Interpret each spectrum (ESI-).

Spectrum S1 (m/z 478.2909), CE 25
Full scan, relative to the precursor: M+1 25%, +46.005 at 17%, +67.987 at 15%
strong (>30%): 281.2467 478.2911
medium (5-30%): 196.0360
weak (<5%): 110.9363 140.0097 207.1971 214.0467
Assigned ions: 281.2467 C18H33O2-, 196.0360 C5H11NO5P-. Fragments are those of a lysophosphatidylethanolamine. Mass fits LPE 18:1, C23H46NO7P, as [M-H]-. The chain is known only by its carbons and double bonds. Observed at 2.7 min.

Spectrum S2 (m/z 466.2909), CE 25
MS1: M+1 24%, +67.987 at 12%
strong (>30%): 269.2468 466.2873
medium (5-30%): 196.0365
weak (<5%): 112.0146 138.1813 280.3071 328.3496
Peaks explained: 269.2468 C17H33O2-, 196.0365 C5H11NO5P-. LPE 17:0, C22H46NO7P, [M-H]-; lysophosphatidylethanolamine by its class-specific fragments. Branching and the place of the chain on the backbone are not determined. Observed at 2.7 min.

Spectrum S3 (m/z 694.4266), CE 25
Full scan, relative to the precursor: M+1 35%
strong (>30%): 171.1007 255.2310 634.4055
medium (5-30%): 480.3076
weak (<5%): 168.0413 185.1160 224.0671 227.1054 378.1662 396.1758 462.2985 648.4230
Fragments: 634.4055 C32H61NO9P-, 255.2310 C16H31O2-, 185.1160 C10H17O3-, 171.1007 C9H15O3-. [M+HCOO]- of PC 25:1;O, C33H64NO9P. (p = 0.99). Observed at 2.7 min.

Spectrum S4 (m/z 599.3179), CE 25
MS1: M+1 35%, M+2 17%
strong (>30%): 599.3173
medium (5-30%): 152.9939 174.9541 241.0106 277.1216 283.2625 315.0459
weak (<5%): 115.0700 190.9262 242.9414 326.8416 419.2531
Assigned ions: 283.2625 C18H35O2-, 152.9939 C3H6O5P-. [M-H]- of LPI 18:0, C27H53O12P (rule-based lipid annotation). Observed at 2.7 min.

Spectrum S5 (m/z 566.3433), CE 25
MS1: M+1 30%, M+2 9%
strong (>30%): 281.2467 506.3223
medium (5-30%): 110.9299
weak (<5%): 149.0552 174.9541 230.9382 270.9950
Fragments: 506.3223 C25H49NO7P-, 281.2467 C18H33O2-. LPC 18:1, C26H52NO7P, [M+HCOO]-; lysophosphatidylcholine by its class-specific fragments. Observed at 2.8 min.

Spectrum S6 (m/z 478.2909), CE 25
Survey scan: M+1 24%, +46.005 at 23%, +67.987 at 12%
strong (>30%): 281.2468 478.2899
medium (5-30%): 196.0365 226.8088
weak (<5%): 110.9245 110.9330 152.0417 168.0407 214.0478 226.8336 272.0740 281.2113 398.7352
Main product ions: 281.2468 C18H33O2-, 196.0365 C5H11NO5P-. Fragments are those of a lysophosphatidylethanolamine. Mass fits LPE 18:1, C23H46NO7P, as [M-H]-. Observed at 2.8 min.

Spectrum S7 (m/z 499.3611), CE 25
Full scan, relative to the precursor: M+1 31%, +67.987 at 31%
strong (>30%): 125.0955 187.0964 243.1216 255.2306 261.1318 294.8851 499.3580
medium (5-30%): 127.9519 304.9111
Fragments: 261.1318 C12H21O6-, 255.2306 C16H31O2-, 243.1216 C12H19O5-, 187.0964 C9H15O4-, 125.0955 C8H13O-. The ion is C28H51O7-. (p = 1.00). Observed at 2.8 min.

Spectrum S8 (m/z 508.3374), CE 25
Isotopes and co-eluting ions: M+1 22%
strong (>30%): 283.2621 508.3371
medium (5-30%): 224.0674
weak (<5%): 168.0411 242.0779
Fragment formulas: 283.2621 C18H35O2-, 224.0674 C7H15NO5P-. C25H51NO7P-; most likely C25H52NO7P as [M-H]-. No structure assigned. Class: Glycerophospholipids. (p = 0.99). Observed at 2.8 min.
Structure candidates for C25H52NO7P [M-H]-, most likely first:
CCCCCCCCCCCCCCCCCC(=O)OCC(O)COP(=O)(O)OCCN(C)C (47%)
something else (53%)

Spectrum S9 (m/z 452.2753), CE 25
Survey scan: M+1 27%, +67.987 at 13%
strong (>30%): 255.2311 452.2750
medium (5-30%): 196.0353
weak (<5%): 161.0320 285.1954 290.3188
Lipid: LPE 16:0 (C21H44NO7P, [M-H]-). Observed at 2.8 min.

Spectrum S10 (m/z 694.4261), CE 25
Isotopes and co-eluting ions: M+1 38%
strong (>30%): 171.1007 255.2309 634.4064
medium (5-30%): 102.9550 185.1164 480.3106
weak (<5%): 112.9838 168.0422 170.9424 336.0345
Main product ions: 255.2309 C16H31O2-, 171.1007 C9H15O3-. [M+HCOO]- of PC 25:1;O, C33H64NO9P. (p = 0.98). Observed at 2.8 min.

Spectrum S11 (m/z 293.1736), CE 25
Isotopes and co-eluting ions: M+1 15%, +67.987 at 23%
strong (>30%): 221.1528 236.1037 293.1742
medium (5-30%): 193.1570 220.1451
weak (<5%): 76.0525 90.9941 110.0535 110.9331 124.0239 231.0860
C17H25O4-; most likely C17H26O4 as [M-H]-. No structure assigned. (p = 0.97). Observed at 2.9 min.
Structure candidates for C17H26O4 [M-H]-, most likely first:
CC(C)(C)C1=CC(O)(CCC(=O)O)C=C(C(C)(C)C)C1=O (36%)
CCOC(=O)C1=CC(O)(C(C)(C)C)C(=O)C(C(C)(C)C)=C1 (4%)
(3,5-ditert-butyl-4-hydroxyphenyl) 3-hydroxypropanoate, CC(C)(C)c1cc(OC(=O)CCO)cc(C(C)(C)C)c1O (4%)
something else (56%)

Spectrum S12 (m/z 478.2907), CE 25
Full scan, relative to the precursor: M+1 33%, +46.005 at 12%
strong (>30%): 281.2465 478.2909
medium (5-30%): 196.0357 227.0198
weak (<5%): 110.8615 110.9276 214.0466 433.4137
Fragments: 281.2465 C18H33O2-, 196.0357 C5H11NO5P-. lysophosphatidylethanolamine; LPE 18:1; C23H46NO7P; [M-H]-. Observed at 2.9 min.

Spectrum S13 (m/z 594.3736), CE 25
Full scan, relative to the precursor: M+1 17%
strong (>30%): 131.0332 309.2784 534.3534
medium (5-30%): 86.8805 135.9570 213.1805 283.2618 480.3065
Assigned ions: 534.3534 C27H53NO7P-, 480.3065 C23H47NO7P-, 309.2784 C20H37O2-, 283.2618 C18H35O2-, 131.0332 C5H7O4-. Fragments are those of a lysophosphatidylcholine. Mass fits LPC 20:1, C28H56NO7P, as [M+HCOO]-. Observed at 2.9 min.

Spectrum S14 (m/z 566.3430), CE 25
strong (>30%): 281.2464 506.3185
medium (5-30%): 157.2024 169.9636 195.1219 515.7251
Fragments: 281.2464 C18H33O2-, 195.1219 C8H19O5-. Fragments are those of a lysophosphatidylcholine. Mass fits LPC 18:1, C26H52NO7P, as [M+HCOO]-. The chain is known only by its carbons and double bonds. Observed at 2.9 min.

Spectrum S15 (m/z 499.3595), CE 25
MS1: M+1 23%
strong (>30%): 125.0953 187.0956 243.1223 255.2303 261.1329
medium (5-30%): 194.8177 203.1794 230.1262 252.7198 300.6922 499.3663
Main product ions: 255.2303 C16H31O2-, 243.1223 C12H19O5-, 125.0953 C8H13O-. The ion is C28H51O7-. (p = 1.00). Observed at 2.9 min.

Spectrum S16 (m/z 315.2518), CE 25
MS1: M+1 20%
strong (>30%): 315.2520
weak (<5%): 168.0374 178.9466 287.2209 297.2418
The ion is C18H35O4-. Possibly formed in the source. (p = 1.00). Observed at 3.0 min.

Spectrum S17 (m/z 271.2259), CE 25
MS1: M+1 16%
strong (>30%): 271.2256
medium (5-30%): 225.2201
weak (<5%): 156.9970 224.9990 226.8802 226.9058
The ion is C16H31O3-. Class: Fatty Acyls. (p = 1.00). Observed at 3.0 min.

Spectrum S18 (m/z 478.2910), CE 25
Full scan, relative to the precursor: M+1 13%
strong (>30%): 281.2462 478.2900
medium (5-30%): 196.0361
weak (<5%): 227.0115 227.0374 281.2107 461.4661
Peaks explained: 281.2462 C18H33O2-, 281.2107 C17H29O3-, 196.0361 C5H11NO5P-. LPE 18:1, C23H46NO7P, [M-H]-; lysophosphatidylethanolamine by its class-specific fragments. Observed at 3.0 min.

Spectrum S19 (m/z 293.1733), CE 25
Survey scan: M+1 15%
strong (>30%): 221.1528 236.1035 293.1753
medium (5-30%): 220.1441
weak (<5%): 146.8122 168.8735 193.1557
C17H25O4-; most likely C17H26O4 as [M-H]-. No structure assigned. (p = 0.99). Observed at 3.0 min.
Structure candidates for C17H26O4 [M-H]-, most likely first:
CC(C)(C)C1=CC(O)(CCC(=O)O)C=C(C(C)(C)C)C1=O (37%)
CCOC(=O)C1=CC(O)(C(C)(C)C)C(=O)C(C(C)(C)C)=C1 (4%)
(3,5-ditert-butyl-4-hydroxyphenyl) 3-hydroxypropanoate, CC(C)(C)c1cc(OC(=O)CCO)cc(C(C)(C)C)c1O (4%)
something else (55%)

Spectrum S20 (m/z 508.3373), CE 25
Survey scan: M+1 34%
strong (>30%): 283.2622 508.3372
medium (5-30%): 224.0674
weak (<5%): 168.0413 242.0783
Peaks explained: 283.2622 C18H35O2-, 224.0674 C7H15NO5P-. C25H51NO7P-; most likely C25H52NO7P as [M-H]-. No structure assigned. (p = 0.99). Observed at 3.1 min.
Structure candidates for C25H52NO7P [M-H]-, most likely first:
CCCCCCCCCCCCCCCCCC(=O)OCC(O)COP(=O)(O)OCCN(C)C (47%)
something else (53%)

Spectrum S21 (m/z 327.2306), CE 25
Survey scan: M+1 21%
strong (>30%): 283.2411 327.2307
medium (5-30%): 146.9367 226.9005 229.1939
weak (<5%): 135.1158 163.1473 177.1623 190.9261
Fragment formulas: 283.2411 C21H31-, 229.1939 C17H25-, 163.1473 C12H19-. [M-H]- of FA 22:6, C22H32O2. (p = 0.96). Observed at 3.1 min.

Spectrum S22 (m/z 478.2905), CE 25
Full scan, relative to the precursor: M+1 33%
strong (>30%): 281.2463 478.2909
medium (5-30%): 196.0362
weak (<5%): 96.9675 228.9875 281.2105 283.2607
Fragments: 281.2463 C18H33O2-, 196.0362 C5H11NO5P-. [M-H]- of LPE 18:1, C23H46NO7P (rule-based lipid annotation). The chain is known only by its carbons and double bonds. Observed at 3.1 min.

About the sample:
Instrument: Thermo Q Exactive Plus Orbitrap
Run type: pooled QC
Method: negative mode, reversed phase C18
This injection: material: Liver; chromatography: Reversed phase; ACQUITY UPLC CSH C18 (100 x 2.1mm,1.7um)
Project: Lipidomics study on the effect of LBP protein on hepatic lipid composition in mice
